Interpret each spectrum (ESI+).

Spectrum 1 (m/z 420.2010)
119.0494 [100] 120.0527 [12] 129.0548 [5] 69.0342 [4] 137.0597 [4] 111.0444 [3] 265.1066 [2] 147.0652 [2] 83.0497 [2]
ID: Ion C22H30NO7+, likely [M+NH4]+ of C22H26O7; structure open. Class: Benzene and substituted derivatives. Elutes at 98 s. Energy setting: 35.
Fragment ions: 137.0597 C8H9O2+; 129.0548 C6H9O3+; 119.0494 C8H7O+; 69.0342 C4H5O+

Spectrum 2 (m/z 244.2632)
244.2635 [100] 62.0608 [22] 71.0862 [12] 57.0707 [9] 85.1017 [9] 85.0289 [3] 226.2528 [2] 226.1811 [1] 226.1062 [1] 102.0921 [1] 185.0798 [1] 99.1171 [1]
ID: Ion formula C15H34NO+; adduct and structure open. Elutes at 162 s. Energy setting: 35.
Fragment ions: 244.2635 C15H34NO+ precursor; 226.2528 C15H32N+ loss of H2O; 85.1017 C6H13+; 71.0862 C5H11+; 62.0608 C2H8NO+; 57.0707 C4H9+

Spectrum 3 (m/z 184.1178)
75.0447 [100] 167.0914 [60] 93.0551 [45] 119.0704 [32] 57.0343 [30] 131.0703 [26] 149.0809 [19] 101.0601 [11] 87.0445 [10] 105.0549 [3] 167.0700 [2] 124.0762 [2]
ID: Ion C6H18NO5+, likely [M+NH4]+ of C6H14O5; structure open. Class: Glycerolipids. Elutes at 231 s. Energy setting: 35.
Chance of each structure for C6H14O5 [M+NH4]+: Diglycerol, OCC(O)COCC(O)CO, p=0.48; other, p=0.52
Fragment ions: 167.0914 C6H15O5+ loss of NH3; 149.0809 C6H13O4+ loss of H2O + NH3; 131.0703 C6H11O3+ loss of 2 H2O + NH3; 119.0704 C5H11O3+ loss of CH7NO2; 101.0601 C5H9O2+ loss of CH9NO3; 93.0551 C3H9O3+ loss of C3H9NO2; 87.0445 C4H7O2+ loss of C2H11NO3; 75.0447 C3H7O2+; 57.0343 C3H5O+

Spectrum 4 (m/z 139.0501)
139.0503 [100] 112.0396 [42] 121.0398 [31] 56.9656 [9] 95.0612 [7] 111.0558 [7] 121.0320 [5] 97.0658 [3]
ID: Ion C6H7N2O2+, likely [M+H]+ of C6H6N2O2; structure open. Elutes at 221 s. Energy setting: 35.
Chance of each structure for C6H6N2O2 [M+H]+: 2-aminonicotinic acid, Nc1ncccc1C(=O)O, p=0.25; 5H-1,3-diazepine-6-carboxylic acid, O=C(O)C1=CN=CN=CC1, p=0.05; other, p=0.70
Fragment ions: 139.0503 C6H7N2O2+ precursor; 121.0398 C6H5N2O+ loss of H2O; 112.0396 C5H6NO2+ loss of HCN; 111.0558 C5H7N2O+ loss of CO; 95.0612 C5H7N2+ loss of CO2

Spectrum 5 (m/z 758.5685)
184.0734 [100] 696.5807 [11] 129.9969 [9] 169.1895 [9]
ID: Ion C42H81NO8P+, likely [M+H]+ of C42H80NO8P; structure open. Class: Glycerophospholipids. Elutes at 168 s. Energy setting: 35.
Fragment ions: 184.0734 C5H15NO4P+

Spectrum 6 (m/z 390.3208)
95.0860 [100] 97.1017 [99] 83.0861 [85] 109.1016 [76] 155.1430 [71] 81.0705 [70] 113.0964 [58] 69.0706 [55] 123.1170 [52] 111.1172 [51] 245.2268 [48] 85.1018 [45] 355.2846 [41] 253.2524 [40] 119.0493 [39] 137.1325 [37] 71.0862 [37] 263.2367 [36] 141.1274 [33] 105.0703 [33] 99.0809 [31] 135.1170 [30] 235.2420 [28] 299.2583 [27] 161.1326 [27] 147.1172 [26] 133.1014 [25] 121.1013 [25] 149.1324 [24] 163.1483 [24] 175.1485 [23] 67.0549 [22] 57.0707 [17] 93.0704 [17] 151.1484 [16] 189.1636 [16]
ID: Ion formula C21H44NO5+; adduct and structure open. Elutes at 103 s. Energy setting: 35.
Fragment ions: 355.2846 C21H39O4+ loss of H2O + NH3; 299.2583 C18H35O3+ loss of C3H9NO2; 263.2367 C18H31O+; 253.2524 C17H33O+; 245.2268 C18H29+; 189.1636 C14H21+; 175.1485 C13H19+; 163.1483 C12H19+; 161.1326 C12H17+; 155.1430 C10H19O+; 151.1484 C11H19+; 149.1324 C11H17+; 147.1172 C11H15+; 141.1274 C9H17O+; 137.1325 C10H17+; 135.1170 C10H15+; 133.1014 C10H13+; 123.1170 C9H15+; 121.1013 C9H13+; 119.0493 C8H7O+; 113.0964 C7H13O+; 111.1172 C8H15+; 109.1016 C8H13+; 105.0703 C8H9+; 99.0809 C6H11O+; 97.1017 C7H13+; 95.0860 C7H11+; 93.0704 C7H9+; 85.1018 C6H13+; 83.0861 C6H11+; 81.0705 C6H9+; 71.0862 C5H11+; 69.0706 C5H9+; 67.0549 C5H7+; 57.0707 C4H9+

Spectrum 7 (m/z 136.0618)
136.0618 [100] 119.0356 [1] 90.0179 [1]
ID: Ion formula C5H6N5+; adduct and structure open. Elutes at 208 s. Energy setting: 35.
Fragment ions: 136.0618 C5H6N5+ precursor; 119.0356 C5H3N4+ loss of NH3

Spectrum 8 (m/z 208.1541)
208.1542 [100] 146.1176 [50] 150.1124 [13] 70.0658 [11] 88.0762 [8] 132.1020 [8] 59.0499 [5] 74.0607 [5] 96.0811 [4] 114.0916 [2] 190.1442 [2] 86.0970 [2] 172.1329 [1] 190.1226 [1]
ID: Ion formula C9H22NO4+; adduct and structure open. Elutes at 140 s. Energy setting: 35.
Fragment ions: 208.1542 C9H22NO4+ precursor; 150.1124 C6H16NO3+ loss of C3H6O; 146.1176 C7H16NO2+ loss of C2H6O2; 132.1020 C6H14NO2+ loss of C3H8O2; 114.0916 C6H12NO+ loss of C3H10O3; 96.0811 C6H10N+; 88.0762 C4H10NO+; 74.0607 C3H8NO+; 70.0658 C4H8N+; 59.0499 C3H7O+

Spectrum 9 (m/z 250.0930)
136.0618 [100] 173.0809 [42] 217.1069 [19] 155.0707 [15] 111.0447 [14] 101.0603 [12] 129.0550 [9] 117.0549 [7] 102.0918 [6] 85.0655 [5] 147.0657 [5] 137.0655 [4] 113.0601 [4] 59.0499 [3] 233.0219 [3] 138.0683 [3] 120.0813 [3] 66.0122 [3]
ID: Ion formula C10H12N5O3+; adduct and structure open. Another ion of the same compound would help confirm this. Elutes at 158 s. Energy setting: 35.
Fragment ions: 136.0618 C5H6N5+; 129.0550 C6H9O3+; 117.0549 C5H9O3+; 111.0447 C6H7O2+; 101.0603 C5H9O2+; 85.0655 C5H9O+

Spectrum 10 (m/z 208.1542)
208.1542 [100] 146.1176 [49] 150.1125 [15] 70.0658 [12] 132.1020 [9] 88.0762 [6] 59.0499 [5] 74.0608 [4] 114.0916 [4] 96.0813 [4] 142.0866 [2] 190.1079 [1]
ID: Ion formula C9H22NO4+; adduct and structure open. Elutes at 177 s. Energy setting: 35.
Fragment ions: 208.1542 C9H22NO4+ precursor; 150.1125 C6H16NO3+ loss of C3H6O; 146.1176 C7H16NO2+ loss of C2H6O2; 132.1020 C6H14NO2+ loss of C3H8O2; 114.0916 C6H12NO+ loss of C3H10O3; 96.0813 C6H10N+; 88.0762 C4H10NO+; 74.0608 C3H8NO+; 70.0658 C4H8N+; 59.0499 C3H7O+

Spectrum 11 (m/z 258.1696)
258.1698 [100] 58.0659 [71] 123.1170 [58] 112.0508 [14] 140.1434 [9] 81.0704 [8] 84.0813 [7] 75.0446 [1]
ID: Ion C13H24NO4+, likely [M+H]+ of C13H23NO4; structure open. Elutes at 228 s. Energy setting: 35.
Chance of each structure for C13H23NO4 [M+H]+: 4-oxo-4-(2,2,6,6-tetramethylpiperidin-4-yl)oxybutanoic acid, CC1(C)CC(OC(=O)CCC(=O)O)CC(C)(C)N1, p=0.39; COC(=O)CC(=O)OC1CC(C)(C)NC(C)(C)C1, p=0.07; other, p=0.54
Fragment ions: 258.1698 C13H24NO4+ precursor; 140.1434 C9H18N+; 123.1170 C9H15+; 84.0813 C5H10N+; 81.0704 C6H9+; 58.0659 C3H8N+

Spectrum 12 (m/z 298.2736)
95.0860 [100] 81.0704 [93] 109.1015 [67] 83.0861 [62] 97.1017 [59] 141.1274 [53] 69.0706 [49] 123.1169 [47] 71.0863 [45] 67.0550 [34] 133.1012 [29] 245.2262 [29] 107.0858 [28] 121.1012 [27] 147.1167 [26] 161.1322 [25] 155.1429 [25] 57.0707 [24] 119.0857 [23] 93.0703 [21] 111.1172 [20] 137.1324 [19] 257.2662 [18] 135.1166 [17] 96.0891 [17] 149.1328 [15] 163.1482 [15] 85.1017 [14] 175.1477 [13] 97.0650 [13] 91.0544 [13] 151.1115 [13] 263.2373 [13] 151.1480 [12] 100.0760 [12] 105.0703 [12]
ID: Ion formula C18H36NO2+; adduct and structure open. Elutes at 111 s. Energy setting: 35.
Fragment ions: 263.2373 C18H31O+ loss of H2O + NH3; 245.2262 C18H29+ loss of 2 H2O + NH3; 163.1482 C12H19+; 161.1322 C12H17+; 155.1429 C10H19O+; 151.1480 C11H19+; 151.1115 C10H15O+; 149.1328 C11H17+; 147.1167 C11H15+; 141.1274 C9H17O+; 137.1324 C10H17+; 135.1166 C10H15+; 133.1012 C10H13+; 123.1169 C9H15+; 121.1012 C9H13+; 119.0857 C9H11+; 111.1172 C8H15+; 109.1015 C8H13+; 107.0858 C8H11+; 105.0703 C8H9+; 100.0760 C5H10NO+; 97.1017 C7H13+; 97.0650 C6H9O+; 95.0860 C7H11+; 93.0703 C7H9+; 91.0544 C7H7+; 85.1017 C6H13+; 83.0861 C6H11+; 81.0704 C6H9+; 71.0863 C5H11+; 69.0706 C5H9+; 67.0550 C5H7+; 57.0707 C4H9+

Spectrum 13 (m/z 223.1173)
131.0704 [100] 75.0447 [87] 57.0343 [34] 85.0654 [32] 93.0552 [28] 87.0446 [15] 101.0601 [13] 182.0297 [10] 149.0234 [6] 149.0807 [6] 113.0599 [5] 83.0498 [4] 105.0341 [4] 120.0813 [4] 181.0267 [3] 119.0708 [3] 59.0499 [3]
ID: Ion C9H19O6+, likely [M+H]+ of C9H18O6; structure open. Elutes at 149 s. Energy setting: 35.
Chance of each structure for C9H18O6 [M+H]+: OCC(O)COCC1COC(CO)CO1, p=0.16; OCC(O)COCC(O)COCC1CO1 (in silico), p=0.07; 3-[3-hydroxy-2-(oxiran-2-ylmethoxy)propoxy]propane-1,2-diol, OCC(O)COCC(CO)OCC1CO1, p=0.07; OCC(O)COCC1COCC(CO)O1, p=0.04; other, p=0.66
Fragment ions: 149.0807 C6H13O4+ loss of C3H6O2; 131.0704 C6H11O3+ loss of C3H8O3; 113.0599 C6H9O2+; 101.0601 C5H9O2+; 93.0552 C3H9O3+; 87.0446 C4H7O2+; 85.0654 C5H9O+; 83.0498 C5H7O+; 75.0447 C3H7O2+; 57.0343 C3H5O+

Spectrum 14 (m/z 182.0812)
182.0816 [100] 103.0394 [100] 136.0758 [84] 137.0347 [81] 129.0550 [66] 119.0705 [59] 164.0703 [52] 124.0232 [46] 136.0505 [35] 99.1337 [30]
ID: Ion formula C9H12NO3+; adduct and structure open. Elutes at 246 s. Energy setting: 35.
Chance of each structure for C9H11NO3 [M+H]+: CC1(O)CCc2[nH]c(C(=O)O)cc21, p=0.09; 3-(2-methoxy-4-pyridinyl)propanoic acid, COc1cc(CCC(=O)O)ccn1, p=0.04; other, p=0.87
Fragment ions: 182.0816 C9H12NO3+ precursor; 164.0703 C9H10NO2+ loss of H2O; 136.0758 C8H10NO+ loss of CH2O2; 129.0550 C6H9O3+ loss of C3H3N; 103.0394 C4H7O3+ loss of C5H5N

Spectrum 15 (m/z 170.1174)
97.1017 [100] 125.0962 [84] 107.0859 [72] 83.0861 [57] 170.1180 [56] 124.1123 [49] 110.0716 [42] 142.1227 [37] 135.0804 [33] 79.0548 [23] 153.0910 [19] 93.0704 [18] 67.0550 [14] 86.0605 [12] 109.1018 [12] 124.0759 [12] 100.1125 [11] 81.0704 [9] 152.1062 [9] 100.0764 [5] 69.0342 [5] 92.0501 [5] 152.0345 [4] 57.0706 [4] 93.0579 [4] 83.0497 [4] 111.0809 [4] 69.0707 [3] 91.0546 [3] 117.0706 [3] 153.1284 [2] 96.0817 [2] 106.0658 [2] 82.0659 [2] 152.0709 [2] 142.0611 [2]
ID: Ion formula C9H16NO2+; adduct and structure open. Elutes at 171 s. Energy setting: 35.
Chance of each structure for C9H17NO3 [M+H-H2O]+: 9-amino-9-oxononanoic acid, NC(=O)CCCCCCCC(=O)O, p=0.10; other, p=0.90
Fragment ions: 170.1180 C9H16NO2+ precursor; 153.0910 C9H13O2+ loss of NH3; 142.1227 C8H16NO+ loss of CO; 135.0804 C9H11O+ loss of H2O + NH3; 125.0962 C8H13O+ loss of CH3NO; 124.1123 C8H14N+ loss of CH2O2; 124.0759 C7H10NO+ loss of C2H6O; 109.1018 C8H13+ loss of CH3NO2; 107.0859 C8H11+ loss of CH5NO2; 100.1125 C6H14N+ loss of C3H2O2; 100.0764 C5H10NO+ loss of C4H6O; 97.1017 C7H13+ loss of C2H3NO2; 93.0704 C7H9+ loss of C2H7NO2; 92.0501 C6H6N+ loss of C3H10O2; 86.0605 C4H8NO+ loss of C5H8O; 83.0861 C6H11+ loss of C3H5NO2; 81.0704 C6H9+ loss of C3H7NO2; 79.0548 C6H7+ loss of C3H9NO2; 69.0342 C4H5O+; 67.0550 C5H7+; 57.0706 C4H9+

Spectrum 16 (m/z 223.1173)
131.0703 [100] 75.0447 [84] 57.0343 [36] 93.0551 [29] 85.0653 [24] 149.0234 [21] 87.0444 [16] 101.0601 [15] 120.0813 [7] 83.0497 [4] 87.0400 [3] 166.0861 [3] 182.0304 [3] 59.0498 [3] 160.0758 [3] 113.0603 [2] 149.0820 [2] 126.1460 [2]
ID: Ion C9H19O6+, likely [M+H]+ of C9H18O6; structure open. Elutes at 177 s. Energy setting: 35.
Chance of each structure for C9H18O6 [M+H]+: OCC(O)COCC1COC(CO)CO1, p=0.16; OCC(O)COCC(O)COCC1CO1 (in silico), p=0.07; 3-[3-hydroxy-2-(oxiran-2-ylmethoxy)propoxy]propane-1,2-diol, OCC(O)COCC(CO)OCC1CO1, p=0.07; OCC(O)COCC1COCC(CO)O1, p=0.04; other, p=0.66
Fragment ions: 131.0703 C6H11O3+ loss of C3H8O3; 101.0601 C5H9O2+; 93.0551 C3H9O3+; 87.0444 C4H7O2+; 85.0653 C5H9O+; 83.0497 C5H7O+; 75.0447 C3H7O2+; 57.0343 C3H5O+

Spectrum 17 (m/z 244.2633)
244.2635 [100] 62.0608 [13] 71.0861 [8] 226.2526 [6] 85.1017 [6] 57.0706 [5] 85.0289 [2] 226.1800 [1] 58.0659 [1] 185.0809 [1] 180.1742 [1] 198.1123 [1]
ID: Ion C15H34NO+, likely [M+H]+ of C15H33NO; structure open. Elutes at 192 s. Energy setting: 35.
Chance of each structure for C15H33NO [M+H]+: 2-(tridecan-2-ylamino)ethanol, CCCCCCCCCCCC(C)NCCO, p=0.15; other, p=0.85
Fragment ions: 244.2635 C15H34NO+ precursor; 226.2526 C15H32N+ loss of H2O; 85.1017 C6H13+; 71.0861 C5H11+; 62.0608 C2H8NO+; 58.0659 C3H8N+; 57.0706 C4H9+

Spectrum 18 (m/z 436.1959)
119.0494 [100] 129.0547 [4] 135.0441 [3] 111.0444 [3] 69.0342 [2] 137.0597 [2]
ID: Ion C22H30NO8+, likely [M+NH4]+ of C22H26O8; structure open. Elutes at 101 s. Energy setting: 35.
Fragment ions: 119.0494 C8H7O+

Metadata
Organism or sample type: Mus musculus
MS platform: Thermo Q Exactive Orbitrap
This injection: material: fetal heart; genotype: Akita diabetic dam; health: diabetic pregnancy (hyperglycemic); treatment: 13C-glucose infusion of dam for 3 hours; time: embryonic day 10; chromatography: HILIC; SeQuant ZIC-HILIC (150 x 2.1mm,5um)
Title: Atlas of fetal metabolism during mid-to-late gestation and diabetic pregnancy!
